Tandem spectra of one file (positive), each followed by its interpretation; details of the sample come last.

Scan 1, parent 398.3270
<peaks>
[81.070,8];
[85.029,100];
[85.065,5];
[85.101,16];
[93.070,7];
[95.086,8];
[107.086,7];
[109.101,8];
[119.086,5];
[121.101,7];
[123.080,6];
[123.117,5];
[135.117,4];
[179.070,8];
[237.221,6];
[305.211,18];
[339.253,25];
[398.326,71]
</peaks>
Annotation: Lipid: CAR 16:1 (C23H43NO4, [M+H]+). Double-bond position and branching are not determined. It comes off at 607 s.
Peak formulas, by exact mass: 81.070 C6H9+; 85.029 C4H5O2+; 85.065 C5H9O+; 85.101 C6H13+; 93.070 C7H9+; 95.086 C7H11+; 107.086 C8H11+; 109.101 C8H13+; 119.086 C9H11+; 123.080 C8H11O+; 123.117 C9H15+; 135.117 C10H15+; 179.070 C10H11O3+; 237.221 C16H29O+; 339.253 C20H35O4+; 398.326 precursor

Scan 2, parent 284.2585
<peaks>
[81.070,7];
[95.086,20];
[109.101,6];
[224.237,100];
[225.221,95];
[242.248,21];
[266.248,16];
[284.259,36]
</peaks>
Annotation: Ion C17H34NO2+, likely [M+H]+ of C17H33NO2; structure open. (p = 0.95). It comes off at 620 s.
Candidates for C17H33NO2 [M+H]+, with the chance of each: CCCCCCCCCCCC(=O)CCCNC(C)=O (in silico) 16%; not listed 84%
Peak formulas, by exact mass: 81.070 C6H9+; 95.086 C7H11+; 109.101 C8H13+; 224.237 C15H30N+; 225.221 C15H29O+; 242.248 C15H32NO+; 266.248 C17H32NO+; 284.259 precursor

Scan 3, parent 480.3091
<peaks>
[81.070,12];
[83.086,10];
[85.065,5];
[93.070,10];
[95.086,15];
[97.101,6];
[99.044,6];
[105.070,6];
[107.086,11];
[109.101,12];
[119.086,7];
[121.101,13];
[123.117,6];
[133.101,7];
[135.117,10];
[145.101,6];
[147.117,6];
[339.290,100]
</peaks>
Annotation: LPE 18:1, C23H46NO7P, [M+H]+; lysophosphatidylethanolamine by its class-specific fragments. It comes off at 615 s.
Peak formulas, by exact mass: 81.070 C6H9+; 83.086 C6H11+; 85.065 C5H9O+; 93.070 C7H9+; 95.086 C7H11+; 97.101 C7H13+; 99.044 C5H7O2+; 105.070 C8H9+; 107.086 C8H11+; 109.101 C8H13+; 119.086 C9H11+; 123.117 C9H15+; 135.117 C10H15+; 145.101 C11H13+; 147.117 C11H15+; 339.290 C21H39O3+

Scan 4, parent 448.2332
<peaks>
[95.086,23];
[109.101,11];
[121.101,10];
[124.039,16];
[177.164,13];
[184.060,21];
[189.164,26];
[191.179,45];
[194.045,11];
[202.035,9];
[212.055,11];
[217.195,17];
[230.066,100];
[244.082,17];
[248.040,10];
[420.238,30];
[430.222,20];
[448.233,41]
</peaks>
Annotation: Ion C24H34NO7+, likely [M+H]+ of C24H33NO7; structure open. (p = 0.81). It comes off at 619 s.
Peak formulas, by exact mass: 95.086 C7H11+; 109.101 C8H13+; 124.039 C6H6NO2+; 177.164 C13H21+; 184.060 C8H10NO4+; 189.164 C14H21+; 191.179 C14H23+; 194.045 C9H8NO4+; 202.035 C7H8NO6+; 212.055 C9H10NO5+; 217.195 C16H25+; 230.066 C9H12NO6+; 244.082 C10H14NO6+; 420.238 C23H34NO6+; 430.222 C24H32NO6+; 448.233 precursor

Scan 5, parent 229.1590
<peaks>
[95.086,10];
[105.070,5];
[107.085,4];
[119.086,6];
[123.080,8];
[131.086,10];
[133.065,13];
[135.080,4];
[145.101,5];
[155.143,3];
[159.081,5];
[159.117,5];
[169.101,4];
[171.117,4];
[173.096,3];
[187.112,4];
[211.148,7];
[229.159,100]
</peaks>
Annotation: Ion formula C16H21O+; adduct and structure open. (p = 1.00). It comes off at 613 s.
Peak formulas, by exact mass: 95.086 C7H11+; 105.070 C8H9+; 107.085 C8H11+; 119.086 C9H11+; 123.080 C8H11O+; 131.086 C10H11+; 133.065 C9H9O+; 135.080 C9H11O+; 145.101 C11H13+; 159.081 C11H11O+; 159.117 C12H15+; 169.101 C13H13+; 171.117 C13H15+; 173.096 C12H13O+; 187.112 C13H15O+; 211.148 C16H19+; 229.159 precursor

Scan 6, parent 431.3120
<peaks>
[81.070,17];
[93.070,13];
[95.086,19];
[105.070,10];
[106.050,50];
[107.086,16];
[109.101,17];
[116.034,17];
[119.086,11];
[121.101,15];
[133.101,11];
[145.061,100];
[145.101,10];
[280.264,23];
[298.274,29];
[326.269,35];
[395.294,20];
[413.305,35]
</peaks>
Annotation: Ion C22H43N2O6+, likely [M+H]+ of C22H42N2O6; structure open. Class: Carboxylic acids and derivatives. (p = 0.99). It comes off at 619 s.
Peak formulas, by exact mass: 81.070 C6H9+; 93.070 C7H9+; 95.086 C7H11+; 105.070 C8H9+; 106.050 C3H8NO3+; 107.086 C8H11+; 109.101 C8H13+; 116.034 C4H6NO3+; 119.086 C9H11+; 145.061 C5H9N2O3+; 145.101 C11H13+; 280.264 C18H34NO+; 298.274 C18H36NO2+; 326.269 C19H36NO3+

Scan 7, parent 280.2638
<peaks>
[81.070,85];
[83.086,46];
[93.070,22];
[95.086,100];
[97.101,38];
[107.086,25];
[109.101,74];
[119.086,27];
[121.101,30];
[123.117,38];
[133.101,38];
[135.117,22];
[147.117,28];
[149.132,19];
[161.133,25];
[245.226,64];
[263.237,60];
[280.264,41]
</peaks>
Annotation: Ion formula C18H34NO+; adduct and structure open. (p = 0.99). It comes off at 611 s.
Peak formulas, by exact mass: 81.070 C6H9+; 83.086 C6H11+; 93.070 C7H9+; 95.086 C7H11+; 97.101 C7H13+; 107.086 C8H11+; 109.101 C8H13+; 119.086 C9H11+; 123.117 C9H15+; 135.117 C10H15+; 147.117 C11H15+; 149.132 C11H17+; 245.226 C18H29+; 263.237 C18H31O+; 280.264 precursor

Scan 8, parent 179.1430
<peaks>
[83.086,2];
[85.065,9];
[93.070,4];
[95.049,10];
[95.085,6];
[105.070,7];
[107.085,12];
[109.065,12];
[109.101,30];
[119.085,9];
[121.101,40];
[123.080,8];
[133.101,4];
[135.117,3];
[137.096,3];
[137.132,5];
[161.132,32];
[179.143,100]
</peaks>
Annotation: Ion formula C12H19O+; adduct and structure open. (p = 1.00). It comes off at 600 s.
Peak formulas, by exact mass: 83.086 C6H11+; 85.065 C5H9O+; 93.070 C7H9+; 95.049 C6H7O+; 95.085 C7H11+; 105.070 C8H9+; 107.085 C8H11+; 109.065 C7H9O+; 109.101 C8H13+; 119.085 C9H11+; 123.080 C8H11O+; 135.117 C10H15+; 137.096 C9H13O+; 137.132 C10H17+; 161.132 C12H17+; 179.143 precursor

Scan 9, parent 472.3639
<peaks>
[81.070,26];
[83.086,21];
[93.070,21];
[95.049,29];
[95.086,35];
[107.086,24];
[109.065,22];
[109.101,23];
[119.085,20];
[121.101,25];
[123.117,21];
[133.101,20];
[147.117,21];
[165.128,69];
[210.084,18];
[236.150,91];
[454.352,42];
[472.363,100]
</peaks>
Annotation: Lipid: LDGTS 16:1 (C26H49NO6, [M+H]+). It comes off at 611 s.
Peak formulas, by exact mass: 81.070 C6H9+; 83.086 C6H11+; 93.070 C7H9+; 95.049 C6H7O+; 95.086 C7H11+; 107.086 C8H11+; 109.065 C7H9O+; 109.101 C8H13+; 119.085 C9H11+; 123.117 C9H15+; 147.117 C11H15+; 165.128 C11H17O+; 236.150 C10H22NO5+; 454.352 C26H48NO5+; 472.363 precursor

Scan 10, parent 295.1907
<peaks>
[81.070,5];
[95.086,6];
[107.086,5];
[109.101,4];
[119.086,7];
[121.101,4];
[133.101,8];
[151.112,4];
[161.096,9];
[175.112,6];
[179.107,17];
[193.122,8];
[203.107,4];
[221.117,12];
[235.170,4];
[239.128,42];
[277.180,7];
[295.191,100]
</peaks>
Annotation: Ion C17H27O4+, likely [M+H]+ of C17H26O4; structure open. (p = 0.80). It comes off at 615 s.
Candidates for C17H26O4 [M+H]+, with the chance of each: CC(C)COC(=O)C1C2CC3C1OC(=O)C3(C)C2C(C)C 5%; CC(C)COC(=O)C1C2CC3C(C(=O)OC31C)C2C(C)C 4%; CC(C)CC12CCC3C(C)CCC4CC(=O)OC(O1)C43O2 4%; not listed 87%
Peak formulas, by exact mass: 81.070 C6H9+; 95.086 C7H11+; 107.086 C8H11+; 109.101 C8H13+; 119.086 C9H11+; 151.112 C10H15O+; 161.096 C11H13O+; 175.112 C12H15O+; 179.107 C11H15O2+; 193.122 C12H17O2+; 221.117 C13H17O3+; 235.170 C15H23O2+; 239.128 C13H19O4+; 277.180 C17H25O3+; 295.191 precursor

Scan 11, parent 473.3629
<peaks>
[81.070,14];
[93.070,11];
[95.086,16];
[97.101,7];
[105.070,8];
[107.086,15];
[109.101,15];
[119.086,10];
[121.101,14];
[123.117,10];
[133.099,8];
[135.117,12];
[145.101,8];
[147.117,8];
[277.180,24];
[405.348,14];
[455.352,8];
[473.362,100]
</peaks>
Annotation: Ion formula C30H49O4+; adduct and structure open. (p = 1.00). It comes off at 617 s.
Peak formulas, by exact mass: 81.070 C6H9+; 93.070 C7H9+; 95.086 C7H11+; 97.101 C7H13+; 105.070 C8H9+; 107.086 C8H11+; 109.101 C8H13+; 119.086 C9H11+; 123.117 C9H15+; 135.117 C10H15+; 145.101 C11H13+; 147.117 C11H15+; 277.180 C17H25O3+; 455.352 C30H47O3+; 473.362 precursor

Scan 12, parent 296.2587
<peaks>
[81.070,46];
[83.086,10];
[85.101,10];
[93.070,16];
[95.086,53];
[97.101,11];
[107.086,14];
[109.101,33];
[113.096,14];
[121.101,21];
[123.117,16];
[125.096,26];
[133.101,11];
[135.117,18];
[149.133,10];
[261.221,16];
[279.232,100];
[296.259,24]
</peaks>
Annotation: Ion formula C18H34NO2+; adduct and structure open. (p = 1.00). It comes off at 613 s.
Peak formulas, by exact mass: 81.070 C6H9+; 83.086 C6H11+; 85.101 C6H13+; 93.070 C7H9+; 95.086 C7H11+; 97.101 C7H13+; 107.086 C8H11+; 109.101 C8H13+; 113.096 C7H13O+; 123.117 C9H15+; 125.096 C8H13O+; 135.117 C10H15+; 149.133 C11H17+; 261.221 C18H29O+; 279.232 C18H31O2+; 296.259 precursor

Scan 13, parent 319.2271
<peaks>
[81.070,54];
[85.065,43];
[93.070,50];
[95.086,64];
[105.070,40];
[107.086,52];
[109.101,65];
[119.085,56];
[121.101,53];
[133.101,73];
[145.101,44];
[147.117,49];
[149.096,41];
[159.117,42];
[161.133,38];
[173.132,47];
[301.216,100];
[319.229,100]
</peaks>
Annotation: Unassigned. It comes off at 617 s.

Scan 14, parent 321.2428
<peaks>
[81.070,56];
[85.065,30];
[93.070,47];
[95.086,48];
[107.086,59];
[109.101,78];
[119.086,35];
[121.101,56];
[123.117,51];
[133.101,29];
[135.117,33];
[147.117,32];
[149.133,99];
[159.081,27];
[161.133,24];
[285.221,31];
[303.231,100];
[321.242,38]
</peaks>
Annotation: Ion C20H33O3+, likely [M+H]+ of C20H32O3; structure open. Class: Prenol lipids. (p = 0.82). It comes off at 616 s.
Peak formulas, by exact mass: 81.070 C6H9+; 85.065 C5H9O+; 93.070 C7H9+; 95.086 C7H11+; 107.086 C8H11+; 109.101 C8H13+; 119.086 C9H11+; 123.117 C9H15+; 135.117 C10H15+; 147.117 C11H15+; 149.133 C11H17+; 159.081 C11H11O+; 161.133 C12H17+; 285.221 C20H29O+; 303.231 C20H31O2+; 321.242 precursor

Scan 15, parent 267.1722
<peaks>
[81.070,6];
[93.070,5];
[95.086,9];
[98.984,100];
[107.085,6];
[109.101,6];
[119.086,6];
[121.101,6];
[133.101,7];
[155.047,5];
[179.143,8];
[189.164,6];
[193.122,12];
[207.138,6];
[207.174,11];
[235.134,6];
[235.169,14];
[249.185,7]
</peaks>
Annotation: Ion C12H28O4P+, likely [M+H]+ of C12H27O4P; structure open. (p = 0.90). It comes off at 613 s.
Candidates for C12H27O4P [M+H]+, with the chance of each: Tributyl phosphate, CCCCOP(=O)(OCCCC)OCCCC 16%; not listed 84%
Peak formulas, by exact mass: 81.070 C6H9+; 93.070 C7H9+; 95.086 C7H11+; 98.984 H4O4P+; 107.085 C8H11+; 109.101 C8H13+; 119.086 C9H11+; 155.047 C4H12O4P+; 179.143 C12H19O+

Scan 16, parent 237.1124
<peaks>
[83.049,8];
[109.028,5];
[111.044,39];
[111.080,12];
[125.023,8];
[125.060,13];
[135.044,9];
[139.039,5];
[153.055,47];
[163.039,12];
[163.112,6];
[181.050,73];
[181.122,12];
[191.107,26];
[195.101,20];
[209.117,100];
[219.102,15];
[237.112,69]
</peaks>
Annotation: Ion formula C13H17O4+; adduct and structure open. (p = 0.99). It comes off at 605 s.
Peak formulas, by exact mass: 83.049 C5H7O+; 109.028 C6H5O2+; 111.044 C6H7O2+; 111.080 C7H11O+; 125.023 C6H5O3+; 125.060 C7H9O2+; 135.044 C8H7O2+; 139.039 C7H7O3+; 153.055 C8H9O3+; 163.039 C9H7O3+; 163.112 C11H15O+; 181.050 C9H9O4+; 181.122 C11H17O2+; 191.107 C12H15O2+; 195.101 C11H15O3+; 209.117 C12H17O3+; 219.102 C13H15O3+; 237.112 precursor

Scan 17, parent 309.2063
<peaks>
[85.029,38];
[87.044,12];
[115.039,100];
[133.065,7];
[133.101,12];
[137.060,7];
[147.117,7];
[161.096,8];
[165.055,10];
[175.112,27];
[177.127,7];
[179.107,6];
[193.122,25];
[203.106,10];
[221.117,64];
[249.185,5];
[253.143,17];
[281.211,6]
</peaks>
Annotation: Ion formula C18H29O4+; adduct and structure open. (p = 1.00). It comes off at 618 s.
Peak formulas, by exact mass: 85.029 C4H5O2+; 87.044 C4H7O2+; 115.039 C5H7O3+; 133.065 C9H9O+; 137.060 C8H9O2+; 147.117 C11H15+; 161.096 C11H13O+; 165.055 C9H9O3+; 175.112 C12H15O+; 177.127 C12H17O+; 179.107 C11H15O2+; 193.122 C12H17O2+; 221.117 C13H17O3+; 249.185 C16H25O2+; 253.143 C14H21O4+; 281.211 C17H29O3+

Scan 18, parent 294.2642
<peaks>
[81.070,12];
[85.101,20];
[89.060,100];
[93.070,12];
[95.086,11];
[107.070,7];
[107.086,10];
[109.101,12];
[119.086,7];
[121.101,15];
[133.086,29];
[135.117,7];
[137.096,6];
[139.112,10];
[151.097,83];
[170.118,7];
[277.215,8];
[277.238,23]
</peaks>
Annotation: Ion C15H36NO4+, likely [M+NH4]+ of C15H32O4; structure open. (p = 0.93). It comes off at 602 s.
Candidates for C15H32O4 [M+NH4]+, with the chance of each: 2-[2-(2-nonoxyethoxy)ethoxy]ethanol, CCCCCCCCCOCCOCCOCCO 45%; 2-[2-[2-(7-methyloctoxy)ethoxy]ethoxy]ethanol, CC(C)CCCCCCOCCOCCOCCO 4%; not listed 51%
Peak formulas, by exact mass: 81.070 C6H9+; 85.101 C6H13+; 93.070 C7H9+; 95.086 C7H11+; 107.070 C4H11O3+; 107.086 C8H11+; 109.101 C8H13+; 119.086 C9H11+; 135.117 C10H15+; 137.096 C9H13O+; 139.112 C9H15O+; 151.097 C6H15O4+; 277.238 C15H33O4+

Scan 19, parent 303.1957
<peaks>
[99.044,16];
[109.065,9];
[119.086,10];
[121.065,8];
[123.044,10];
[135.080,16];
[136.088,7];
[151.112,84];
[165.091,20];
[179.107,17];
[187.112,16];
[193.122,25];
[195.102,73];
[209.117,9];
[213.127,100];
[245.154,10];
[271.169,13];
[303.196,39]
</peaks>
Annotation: Ion formula C19H27O3+; adduct and structure open. (p = 0.99). It comes off at 607 s.
Peak formulas, by exact mass: 99.044 C5H7O2+; 109.065 C7H9O+; 119.086 C9H11+; 121.065 C8H9O+; 123.044 C7H7O2+; 135.080 C9H11O+; 151.112 C10H15O+; 165.091 C10H13O2+; 179.107 C11H15O2+; 187.112 C13H15O+; 193.122 C12H17O2+; 195.102 C11H15O3+; 209.117 C12H17O3+; 213.127 C15H17O+; 245.154 C16H21O2+; 271.169 C18H23O2+; 303.196 precursor

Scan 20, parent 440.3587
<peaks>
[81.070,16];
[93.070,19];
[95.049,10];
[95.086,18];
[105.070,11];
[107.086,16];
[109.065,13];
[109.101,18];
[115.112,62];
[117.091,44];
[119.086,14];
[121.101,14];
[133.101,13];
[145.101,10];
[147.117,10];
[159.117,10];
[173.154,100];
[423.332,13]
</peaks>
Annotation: Ion C22H50NO7+, likely [M+NH4]+ of C22H46O7; structure open. Class: Organooxygen compounds. (p = 0.95). It comes off at 604 s.
Candidates for C22H46O7 [M+NH4]+, with the chance of each: CCCCOCC(C)OCC(C)OCC(C)OCC(C)OCC(C)OCC(C)O 24%; CCCCOC(C)COC(C)COC(C)COC(C)COC(C)COC(C)CO 7%; not listed 69%
Peak formulas, by exact mass: 81.070 C6H9+; 93.070 C7H9+; 95.049 C6H7O+; 95.086 C7H11+; 105.070 C8H9+; 107.086 C8H11+; 109.065 C7H9O+; 109.101 C8H13+; 115.112 C7H15O+; 117.091 C6H13O2+; 119.086 C9H11+; 145.101 C11H13+; 147.117 C11H15+; 159.117 C12H15+; 173.154 C10H21O2+; 423.332 C22H47O7+

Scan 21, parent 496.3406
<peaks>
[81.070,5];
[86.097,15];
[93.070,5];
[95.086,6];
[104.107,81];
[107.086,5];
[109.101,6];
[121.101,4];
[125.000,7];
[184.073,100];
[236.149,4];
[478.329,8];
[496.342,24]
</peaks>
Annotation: LPC 16:0, C24H50NO7P, [M+H]+; lysophosphatidylcholine by its class-specific fragments. It comes off at 615 s.
Peak formulas, by exact mass: 81.070 C6H9+; 86.097 C5H12N+; 93.070 C7H9+; 95.086 C7H11+; 104.107 C5H14NO+; 107.086 C8H11+; 109.101 C8H13+; 125.000 C2H6O4P+; 184.073 C5H15NO4P+; 478.329 C24H49NO6P+; 496.342 precursor

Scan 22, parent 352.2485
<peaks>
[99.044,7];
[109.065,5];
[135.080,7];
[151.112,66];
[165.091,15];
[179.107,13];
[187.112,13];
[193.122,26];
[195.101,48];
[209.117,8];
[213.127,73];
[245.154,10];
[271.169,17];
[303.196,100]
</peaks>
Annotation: Ion C20H34NO4+, likely [M+NH4]+ of C20H30O4; structure open. (p = 0.95). It comes off at 607 s.
Peak formulas, by exact mass: 99.044 C5H7O2+; 109.065 C7H9O+; 135.080 C9H11O+; 151.112 C10H15O+; 165.091 C10H13O2+; 179.107 C11H15O2+; 187.112 C13H15O+; 193.122 C12H17O2+; 195.101 C11H15O3+; 209.117 C12H17O3+; 271.169 C18H23O2+; 303.196 C19H27O3+

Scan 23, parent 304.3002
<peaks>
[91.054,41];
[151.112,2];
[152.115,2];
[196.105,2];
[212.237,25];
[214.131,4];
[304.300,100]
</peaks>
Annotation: Benzododecinium, CCCCCCCCCCCC[N+](C)(C)Cc1ccccc1 or a close isomer (C21H38N, [M]+). Class: Benzene and substituted derivatives. (p = 0.94). It comes off at 606 s.
Candidates for C21H38N [M]+, with the chance of each: Benzododecinium, CCCCCCCCCCCC[N+](C)(C)Cc1ccccc1 94%; not listed 6%
Peak formulas, by exact mass: 91.054 C7H7+; 212.237 C14H30N+; 304.300 precursor

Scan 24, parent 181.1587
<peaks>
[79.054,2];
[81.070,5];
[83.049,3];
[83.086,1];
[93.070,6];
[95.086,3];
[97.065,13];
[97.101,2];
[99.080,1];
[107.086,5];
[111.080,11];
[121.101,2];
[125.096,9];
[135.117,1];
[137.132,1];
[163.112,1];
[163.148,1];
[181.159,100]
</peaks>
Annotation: Ion formula C12H21O+; adduct and structure open. (p = 1.00). It comes off at 608 s.
Peak formulas, by exact mass: 79.054 C6H7+; 81.070 C6H9+; 83.049 C5H7O+; 83.086 C6H11+; 93.070 C7H9+; 95.086 C7H11+; 97.065 C6H9O+; 97.101 C7H13+; 99.080 C6H11O+; 107.086 C8H11+; 111.080 C7H11O+; 125.096 C8H13O+; 135.117 C10H15+; 137.132 C10H17+; 163.148 C12H19+; 181.159 precursor

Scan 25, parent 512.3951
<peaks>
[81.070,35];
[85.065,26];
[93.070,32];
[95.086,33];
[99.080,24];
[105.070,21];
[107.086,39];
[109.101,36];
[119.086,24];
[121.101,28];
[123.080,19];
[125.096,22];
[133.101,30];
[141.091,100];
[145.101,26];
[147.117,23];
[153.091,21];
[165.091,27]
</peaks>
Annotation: Ion C29H54NO6+, likely [M+NH4]+ of C29H50O6; structure open. (p = 0.96). It comes off at 614 s.
Candidates for C29H50O6 [M+NH4]+, with the chance of each: CC(C)(O)C1CCC(C)(C2CCC(C)(C3CCC(C(C)(O)CCC=CCCC4OC4(C)C)O3)O2)O1 12%; not listed 88%
Peak formulas, by exact mass: 81.070 C6H9+; 85.065 C5H9O+; 93.070 C7H9+; 95.086 C7H11+; 99.080 C6H11O+; 105.070 C8H9+; 107.086 C8H11+; 109.101 C8H13+; 119.086 C9H11+; 123.080 C8H11O+; 125.096 C8H13O+; 141.091 C8H13O2+; 145.101 C11H13+; 147.117 C11H15+; 153.091 C9H13O2+; 165.091 C10H13O2+

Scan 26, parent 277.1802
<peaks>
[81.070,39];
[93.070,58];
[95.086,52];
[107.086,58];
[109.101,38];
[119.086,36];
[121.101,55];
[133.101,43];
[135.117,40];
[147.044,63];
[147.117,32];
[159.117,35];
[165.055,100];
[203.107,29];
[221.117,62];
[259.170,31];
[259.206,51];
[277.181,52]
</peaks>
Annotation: Ion formula C17H25O3+; adduct and structure open. (p = 0.99). It comes off at 603 s.
Peak formulas, by exact mass: 81.070 C6H9+; 93.070 C7H9+; 95.086 C7H11+; 107.086 C8H11+; 109.101 C8H13+; 119.086 C9H11+; 135.117 C10H15+; 147.044 C9H7O2+; 147.117 C11H15+; 159.117 C12H15+; 165.055 C9H9O3+; 203.107 C13H15O2+; 221.117 C13H17O3+; 259.170 C17H23O2+; 277.181 precursor

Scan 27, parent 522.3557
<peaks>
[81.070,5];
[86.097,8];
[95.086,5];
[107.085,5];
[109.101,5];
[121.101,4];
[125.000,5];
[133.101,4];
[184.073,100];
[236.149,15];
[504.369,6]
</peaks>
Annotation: Ion formula C26H53NO7P+; adduct and structure open. Class: Glycerophospholipids. (p = 1.00). It comes off at 617 s.
Peak formulas, by exact mass: 81.070 C6H9+; 86.097 C5H12N+; 95.086 C7H11+; 107.085 C8H11+; 109.101 C8H13+; 125.000 C2H6O4P+; 184.073 C5H15NO4P+

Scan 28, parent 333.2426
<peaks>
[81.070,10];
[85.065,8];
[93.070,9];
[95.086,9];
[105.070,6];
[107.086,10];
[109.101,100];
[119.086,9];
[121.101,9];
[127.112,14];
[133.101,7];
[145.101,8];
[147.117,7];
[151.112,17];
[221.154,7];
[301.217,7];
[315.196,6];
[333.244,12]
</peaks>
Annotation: Ion formula C21H33O3+; adduct and structure open. (p = 1.00). It comes off at 620 s.
Peak formulas, by exact mass: 81.070 C6H9+; 85.065 C5H9O+; 93.070 C7H9+; 95.086 C7H11+; 105.070 C8H9+; 107.086 C8H11+; 109.101 C8H13+; 119.086 C9H11+; 127.112 C8H15O+; 145.101 C11H13+; 147.117 C11H15+; 151.112 C10H15O+; 221.154 C14H21O2+; 301.217 C20H29O2+; 333.244 precursor

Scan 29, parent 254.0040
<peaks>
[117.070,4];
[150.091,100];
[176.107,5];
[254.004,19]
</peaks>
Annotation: No annotation. It comes off at 612 s.

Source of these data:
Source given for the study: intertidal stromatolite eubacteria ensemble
Mass spectrometer: Q Exactive
This injection: extract: methanol (100%); setting: stromatolite barrage pool; method: C18 reverse phase, positive ESI, Q Exactive; site: S8; material: pool water (dissolved organic matter)
Study: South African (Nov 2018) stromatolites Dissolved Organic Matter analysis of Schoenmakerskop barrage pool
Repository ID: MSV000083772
